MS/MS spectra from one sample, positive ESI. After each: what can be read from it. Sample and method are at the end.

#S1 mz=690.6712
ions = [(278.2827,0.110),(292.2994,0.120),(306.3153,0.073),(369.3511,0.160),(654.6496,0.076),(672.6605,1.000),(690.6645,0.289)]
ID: C45H88NO3+; most likely C45H87NO3 as [M+H]+. No structure assigned. Elutes at 545 s.
Peaks: 672.6605 C45H86NO2+; 654.6496 C45H84NO+; 369.3511 C27H45+; 306.3153 C21H40N+; 292.2994 C20H38N+; 278.2827 C19H36N+

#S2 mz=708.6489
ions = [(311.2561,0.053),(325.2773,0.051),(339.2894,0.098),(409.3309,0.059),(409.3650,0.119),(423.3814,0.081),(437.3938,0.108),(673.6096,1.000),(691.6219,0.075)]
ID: Best ion formula, uncertain: C44H86NO5+. Elutes at 548 s.
Peaks: 691.6219 C44H83O5+; 673.6096 C44H81O4+; 423.3814 C27H51O3+; 409.3650 C26H49O3+; 409.3309 C25H45O4+; 339.2894 C21H39O3+; 311.2561 C19H35O3+

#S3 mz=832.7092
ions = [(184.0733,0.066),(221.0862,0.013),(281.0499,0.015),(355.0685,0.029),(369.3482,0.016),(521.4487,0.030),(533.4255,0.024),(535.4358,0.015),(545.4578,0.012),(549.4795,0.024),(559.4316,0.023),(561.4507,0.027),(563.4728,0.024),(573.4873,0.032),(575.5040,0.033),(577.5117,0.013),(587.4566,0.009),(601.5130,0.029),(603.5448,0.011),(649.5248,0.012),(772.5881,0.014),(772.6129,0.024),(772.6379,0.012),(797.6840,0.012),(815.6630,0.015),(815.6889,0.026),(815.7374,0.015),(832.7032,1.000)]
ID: ether phosphatidylcholine; PC O-40:0; C48H98NO7P; [M+H]+. Only the total of carbons and double bonds is known. Elutes at 540 s.
Peaks: 815.6889 C48H96O7P+; 603.5448 C36H76O4P+; 184.0733 C5H15NO4P+

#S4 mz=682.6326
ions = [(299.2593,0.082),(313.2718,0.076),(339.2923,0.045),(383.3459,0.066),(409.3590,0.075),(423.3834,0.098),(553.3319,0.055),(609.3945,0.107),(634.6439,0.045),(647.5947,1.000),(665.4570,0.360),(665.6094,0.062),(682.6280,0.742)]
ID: Best ion formula, uncertain: C42H84NO5+. Elutes at 542 s.
Peaks: 682.6280 C42H84NO5+ precursor; 665.6094 C42H81O5+; 647.5947 C42H79O4+; 423.3834 C27H51O3+; 313.2718 C19H37O3+; 299.2593 C18H35O3+

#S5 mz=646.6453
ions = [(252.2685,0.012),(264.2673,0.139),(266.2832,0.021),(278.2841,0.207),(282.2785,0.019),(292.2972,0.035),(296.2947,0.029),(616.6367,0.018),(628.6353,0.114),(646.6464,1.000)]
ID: Ion formula C43H84NO2+; adduct and structure open. Elutes at 545 s.
Peaks: 646.6464 C43H84NO2+ precursor; 628.6353 C43H82NO+; 616.6367 C42H82NO+; 296.2947 C19H38NO+; 282.2785 C18H36NO+; 278.2841 C19H36N+; 266.2832 C18H36N+; 264.2673 C18H34N+; 252.2685 C17H34N+

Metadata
Source: Homo sapiens
Medium: delipidated serum DMEM
Material: cells
Time: 24 hours
Dose: 200 uM
Strain: HuH-7_Lok
Treatment: BSA-oleic acid
Genotype: TM6SF2 wild type overexpression
Method: positive mode QTOF
Data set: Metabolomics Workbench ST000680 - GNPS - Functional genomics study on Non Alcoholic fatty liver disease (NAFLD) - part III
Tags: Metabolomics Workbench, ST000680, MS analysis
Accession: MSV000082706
